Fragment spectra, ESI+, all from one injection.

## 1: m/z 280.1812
Tall at m/z 224.1185 [C14H14N3+] 280.1812 [C18H22N3+ (precursor)].
Medium at m/z 217.9243.
Short at m/z 55.0547 57.0709 69.0704 [C5H9+] 79.0549 81.0701 [C6H9+] 95.0859 [C7H11+] 130.0656 190.9111 217.9502 223.1105 262.2522.
Result: The ion is C18H22N3+. Confidence 0.99. tR 5.1 min.

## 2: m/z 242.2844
Tall at m/z 57.0706 [C4H9+] 71.0862 [C5H11+] 85.1018 [C6H13+] 242.2843 [C16H36N+ (precursor)].
Result: The ion is C16H36N+. Likely class: Organonitrogen compounds. Confidence 1.00. tR 5.1 min.

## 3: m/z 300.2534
Tall at m/z 72.0814 [C4H10N+] 118.0866 [C5H12NO2+].
Medium at m/z 57.0705 [C4H9+].
Short at m/z 55.0550 [C4H7+] 71.0862 [C5H11+] 83.0861 85.1018 [C6H13+] 90.0920 95.0860 [C7H11+] 114.0928 250.7871.
Result: Ion C17H34NO3+, likely [M+H]+ of C17H33NO3; structure open. Likely class: Carboxylic acids and derivatives. Confidence 0.98. tR 5.1 min.
Candidates for C17H33NO3 [M+H]+, with the chance of each: 2-(dodecanoylamino)pentanoic acid, CCCCCCCCCCCC(=O)NC(CCC)C(=O)O (0.23); Val-C12:0, CCCCCCCCCCCC(=O)NC(C(=O)O)C(C)C (0.13); other (0.64)

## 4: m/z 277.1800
Tall at m/z 235.1693 [C15H23O2+] 277.1805 [C17H25O3+ (precursor)].
Medium at m/z 57.0706 [C4H9+] 179.1067 [C11H15O2+].
Short at m/z 67.0548 69.0706 79.0551 81.0705 [C6H9+] 83.0861 93.0703 [C7H9+] 95.0858 105.0699 107.0858 109.1015 121.1018 147.0809 [C10H11O+] 147.1172.
Result: The ion is C17H25O3+. Confidence 1.00. tR 5.1 min.

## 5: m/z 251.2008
Tall at m/z 95.0860 [C7H11+] 191.1796 [C14H23+].
Medium at m/z 57.0706 [C4H9+] 69.0707 [C5H9+] 71.0862 [C5H11+] 79.0548 [C6H7+] 81.0705 [C6H9+] 83.0861 [C6H11+] 93.0706 [C7H9+] 97.0654 [C6H9O+] 107.0860 [C8H11+] 109.1015 [C8H13+] 121.1014 [C9H13+] 123.1171 [C9H15+] 125.0600 [C7H9O2+] 135.1169 [C10H15+] 137.1326 [C10H17+] 215.1795 [C16H23+] 233.1901 [C16H25O+] 251.2006 [C16H27O2+ (precursor)].
Short at m/z 55.0550 [C4H7+] 67.0549 [C5H7+] 85.1017 [C6H13+] 97.1017 [C7H13+] 113.0600 [C6H9O2+] 119.0857 133.1018 139.0754 149.0961 149.1327 [C11H17+] 152.0465 153.0912 [C9H13O2+] 159.1168 181.1225 [C11H17O2+] 189.1641 [C14H21+] 195.1381 [C12H19O2+].
Result: The ion is C16H27O2+. Confidence 1.00. tR 5.2 min.

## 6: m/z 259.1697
Tall at m/z 101.0602 [C5H9O2+] 111.0444 [C6H7O2+] 129.0546 133.1014 [C10H13+] 241.1588 [C17H21O+].
Medium at m/z 55.0550 [C4H7+] 57.0706 [C4H9+] 80.9483 82.9455 83.0497 [C5H7O+] 91.0550 [C7H7+] 129.0699 [C10H9+] 143.0860 [C11H11+] 146.0599 147.0650 147.0802 [C10H11O+] 171.1169 [C13H15+] 185.1170 213.1641 [C16H21+] 259.1685 [C17H23O2+ (precursor)].
Short at m/z 69.0705 86.0603 93.0701 [C7H9+] 105.0698 [C8H9+] 111.0808 147.1162 149.0958 [C10H13O+] 157.1005 [C12H13+] 157.1227 159.1164 185.1327 199.1123 [C14H15O+] 213.1021 220.1584 241.0972 241.1860.
Result: The ion is C17H23O2+. Confidence 0.99. tR 5.2 min.
Candidates for C17H22O2 [M+H]+, with the chance of each: Cicutoxin, CCCC(O)C=CC=CC=CC#CC#CCCCO (0.07); other (0.93)

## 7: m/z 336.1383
Tall at m/z 203.0856 [C16H11+] 230.0965 [C17H12N+] 248.1070 [C17H14NO+] 336.1382 [C24H18NO+ (precursor)].
Medium at m/z 276.1021.
Result: Ion C24H18NO+, likely [M+H]+ of C24H17NO; structure open. Likely class: Organooxygen compounds. Confidence 0.99. tR 5.2 min.
Candidates for C24H17NO [M+H]+, with the chance of each: (4,6-diphenyl-2-pyridinyl)-phenylmethanone, O=C(c1ccccc1)c1cc(-c2ccccc2)cc(-c2ccccc2)n1 (0.21); (3,5-diphenyl-2-pyridinyl)-phenylmethanone, O=C(c1ccccc1)c1ncc(-c2ccccc2)cc1-c1ccccc1 (0.08); O=C(c1ccccc1)c1cc(-c2ccccc2)c(-c2ccccc2)cn1 (in silico) (0.04); other (0.67)

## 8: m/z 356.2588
Tall at m/z 158.0601 [C10H8NO+].
Medium at m/z 159.0681 [C10H9NO+•] 356.2586 [C23H34NO2+ (precursor)].
Short at m/z 74.0970 130.0652 [C9H8N+].
Result: Ion C23H34NO2+, likely [M+H]+ of C23H33NO2; structure open. Likely class: Quinolines and derivatives. Confidence 0.71. tR 5.2 min.

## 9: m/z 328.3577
Tall at m/z 272.2950 [C17H38NO+] 328.3575 [C21H46NO+ (precursor)].
Medium at m/z 57.0706 [C4H9+] 62.0607 [C2H8NO+] 71.0862 [C5H11+].
Short at m/z 69.0702 81.0703 82.0868 85.1017 [C6H13+] 98.9845 118.1228 [C6H16NO+] 172.0114 254.2834 272.3232 286.0893 305.1797 310.3109.
Result: Ion C21H46NO+, likely [M+H]+ of C21H45NO; structure open. Likely class: Organonitrogen compounds. Confidence 0.94. tR 5.2 min.

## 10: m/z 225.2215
Tall at m/z 57.0706 [C4H9+] 71.0498 [C4H7O+] 81.0705 [C6H9+] 95.0861 [C7H11+] 225.2215 [C15H29O+ (precursor)].
Medium at m/z 55.0550 [C4H7+] 67.0549 [C5H7+] 69.0705 [C5H9+] 71.0862 [C5H11+] 83.0862 [C6H11+] 85.1017 [C6H13+] 97.1019 [C7H13+] 109.1017 [C8H13+] 123.1172 [C9H15+].
Short at m/z 59.0317 79.0549 85.0652 [C5H9O+] 86.0604 91.0578 105.0338 111.1174 119.0885 137.1327 [C10H17+] 155.0854 156.9747 165.1644 169.1011 178.9578 183.0807 183.1748.
Result: The ion is C15H29O+. Confidence 1.00. tR 5.2 min.
Candidates, with the chance of each: pentadec-2-en-4-one, CC=CC(=O)CCCCCCCCCCC as [M+H]+ (0.08); 2-hydroxypentadecan-4-one, CCCCCCCCCCCC(=O)CC(C)O as [M+H-H2O]+ (0.04); 1-hydroxypentadecan-4-one, CCCCCCCCCCCC(=O)CCCO as [M+H-H2O]+ (0.03); pentadec-3-en-2-one, CCCCCCCCCCCC=CC(C)=O as [M+H]+ (0.03); other (0.82)

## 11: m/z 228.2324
Tall at m/z 228.2323 [C14H30NO+ (precursor)].
Medium at m/z 57.0706 [C4H9+] 88.0762 [C4H10NO+] 102.0918 [C5H12NO+].
Short at m/z 55.0550 [C4H7+] 69.0706 [C5H9+] 71.0498 [C4H7O+] 71.0862 [C5H11+] 74.0607 [C3H8NO+] 81.0705 83.0860 [C6H11+] 85.1018 [C6H13+] 86.0606 95.0858 97.1016 100.0762 [C5H10NO+] 116.1073 [C6H14NO+] 130.1228 [C7H16NO+] 144.1386 217.8502.
Result: Tetradecanamide, CCCCCCCCCCCCCC(N)=O or a close isomer (C14H29NO, [M+H]+). Likely class: Fatty Acyls. Confidence 0.93. tR 5.3 min.
Candidates for C14H29NO [M+H]+, with the chance of each: Tetradecanamide, CCCCCCCCCCCCCC(N)=O (0.93); other (0.07)

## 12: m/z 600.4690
Tall at m/z 89.0602 [C4H9O2+] 133.0861 [C6H13O3+].
Medium at m/z 177.1122 [C8H17O4+] 220.0707.
Short at m/z 57.0343 57.0706 [C4H9+] 59.0498 71.0862 [C5H11+] 73.0653 [C4H9O+] 74.0965 87.0445 236.9881.
Result: Formula C30H62O10, ion [M+NH4]+. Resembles Polidocanol (C(COCCOCCOCCOCCOCCOCCOCCO)OCCOCCCCCCCCCCCC) but not peak for peak; possibly an isomer. Chain, branch and double-bond positions are not determined. Belongs to Organic oxygen compounds / Organooxygen compounds. tR 5.3 min.

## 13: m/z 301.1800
Tall at m/z 69.0706 [C5H9+] 133.1014 [C10H13+] 147.1169 [C11H15+] 149.0963 [C10H13O+].
Medium at m/z 67.0548 [C5H7+] 79.0549 [C6H7+] 81.0705 [C6H9+] 91.0548 [C7H7+] 97.0650 [C6H9O+] 105.0703 [C8H9+] 129.0701 [C10H9+] 131.0860 [C10H11+] 147.0805 [C10H11O+] 157.1015 [C12H13+] 169.1014 [C13H13+] 173.1326 [C13H17+] 199.1483 [C15H19+] 223.1486 [C17H19+] 283.1695 [C19H23O2+].
Short at m/z 55.0550 [C4H7+] 69.0341 [C4H5O+] 74.0970 93.0701 [C7H9+] 95.0859 [C7H11+] 103.0395 [C4H7O3+] 109.0650 [C7H9O+] 109.1015 [C8H13+] 137.0964 [C9H13O+] 143.0858 [C11H11+] 171.1170 [C13H15+] 181.1015 [C14H13+] 195.1172 [C15H15+] 197.1319 211.1490 [C16H19+] 213.1638 [C16H21+] 301.1792 [C19H25O3+ (precursor)].
Result: The ion is C19H25O3+. Confidence 1.00. tR 5.3 min.

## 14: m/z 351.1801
Tall at m/z 147.0805 [C10H11O+].
Medium at m/z 95.0496 [C6H7O+] 97.0652 [C6H9O+] 111.0806 [C7H11O+].
Short at m/z 55.0185 [C3H3O+] 55.0551 57.0706 67.0551 69.0704 71.0498 74.0969 75.1004 79.0547 81.0340 81.0706 [C6H9+] 91.0545 93.0703 [C7H9+] 95.0861 97.0288 99.0447 109.0651 109.1015 123.0807 [C8H11O+] 123.1167 125.0598 [C7H9O2+] 127.0392 127.0757 [C7H11O2+] 132.0552 133.0586 139.0752 [C8H11O2+] 151.0755 165.0912 [C10H13O2+] 169.0857 [C9H13O3+].
Result: The ion is C19H27O6+. Confidence 0.99. tR 5.4 min.

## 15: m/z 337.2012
Tall at m/z 81.0705 [C6H9+] 149.0963 [C10H13O+].
Medium at m/z 55.0549 [C4H7+] 57.0342 [C3H5O+] 57.0706 [C4H9+] 67.0548 [C5H7+] 69.0342 [C4H5O+] 69.0706 [C5H9+] 71.0498 [C4H7O+] 73.0290 [C3H5O2+] 79.0549 [C6H7+] 83.0861 [C6H11+] 85.0291 [C4H5O2+] 85.0654 [C5H9O+] 93.0705 [C7H9+] 95.0861 [C7H11+] 109.0651 [C7H9O+] 111.0808 [C7H11O+] 127.0757 [C7H11O2+] 133.1013 [C10H13+] 153.0911 [C9H13O2+] 171.1020 [C9H15O3+].
Short at m/z 55.0185 [C3H3O+] 73.0654 [C4H9O+] 83.0498 [C5H7O+] 91.0549 [C7H7+] 97.0652 [C6H9O+] 99.0445 [C5H7O2+] 99.0812 [C6H11O+] 103.0396 [C4H7O3+] 107.0860 [C8H11+] 109.1014 [C8H13+] 111.0446 [C6H7O2+] 123.0807 [C8H11O+] 125.0962 [C8H13O+] 135.0805 [C9H11O+].
Result: Ion C19H29O5+, likely [M+H]+ of C19H28O5; structure open. Confidence 0.93. tR 5.4 min.

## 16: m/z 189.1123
Tall at m/z 57.0706 [C4H9+] 81.0704 [C6H9+] 85.0654 [C5H9O+] 127.0755 [C7H11O2+].
Medium at m/z 55.0550 [C4H7+] 57.0342 [C3H5O+] 61.0291 [C2H5O2+] 67.0548 [C5H7+] 69.0340 [C4H5O+] 69.0705 [C5H9+] 73.0291 [C3H5O2+] 79.0547 [C6H7+] 83.0494 [C5H7O+] 83.0863 [C6H11+] 85.0289 [C4H5O2+] 93.0702 [C7H9+] 95.0858 [C7H11+] 107.0858 [C8H11+] 111.0808 [C7H11O+] 133.0644 141.0905 [C8H13O2+] 153.0914 [C9H13O2+] 171.1014 [C9H15O3+].
Short at m/z 55.0186 [C3H3O+] 71.0132 [C3H3O2+] 71.0495 [C4H7O+] 87.0806 [C5H11O+] 91.0546 [C7H7+] 95.0160 99.0809 [C6H11O+] 105.0702 [C8H9+] 109.0654 [C7H9O+] 125.0961 [C8H13O+] 129.0912 [C7H13O2+] 168.0560 189.1115 [C9H17O4+ (precursor)].
Result: The ion is C9H17O4+. May be an in-source fragment. Confidence 0.99. tR 5.4 min.

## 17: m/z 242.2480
Tall at m/z 57.0706 [C4H9+] 242.2478 [C15H32NO+ (precursor)].
Medium at m/z 71.0862 [C5H11+] 85.1017 [C6H13+].
Short at m/z 53.0030 55.0549 60.0451 [C2H6NO+] 69.0705.
Result: The ion is C15H32NO+. Confidence 1.00. tR 5.5 min.

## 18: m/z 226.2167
Tall at m/z 72.0451 [C3H6NO+] 226.2170 [C14H28NO+ (precursor)].
Medium at m/z 55.0550 [C4H7+] 69.0706 [C5H9+] 82.0657 [C5H8N+] 83.0860 [C6H11+] 95.0860 [C7H11+].
Short at m/z 56.0502 [C3H6N+] 57.0706 [C4H9+] 67.0549 [C5H7+] 68.0500 70.0658 [C4H8N+] 71.0864 79.0546 81.0702 [C6H9+] 83.0736 84.0813 90.9771 91.0934 93.0702 [C7H9+] 96.0813 [C6H10N+] 97.1016 109.1020 110.0965.
Result: Ion C14H28NO+, likely [M+H]+ of C14H27NO; structure open. Confidence 0.95. tR 5.5 min.
Candidates for C14H27NO [M+H]+, with the chance of each: CCCCCCCCCCCC=CC=NO (in silico) (0.21); other (0.79)

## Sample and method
Sample origin: Bacillus subtilis
Study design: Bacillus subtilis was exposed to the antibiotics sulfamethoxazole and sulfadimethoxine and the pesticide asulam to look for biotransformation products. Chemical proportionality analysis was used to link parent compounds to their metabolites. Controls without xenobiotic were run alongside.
Sample: treatment: sulfadimethoxine
Title: ChemProp2-Xenobiotic Metabolism
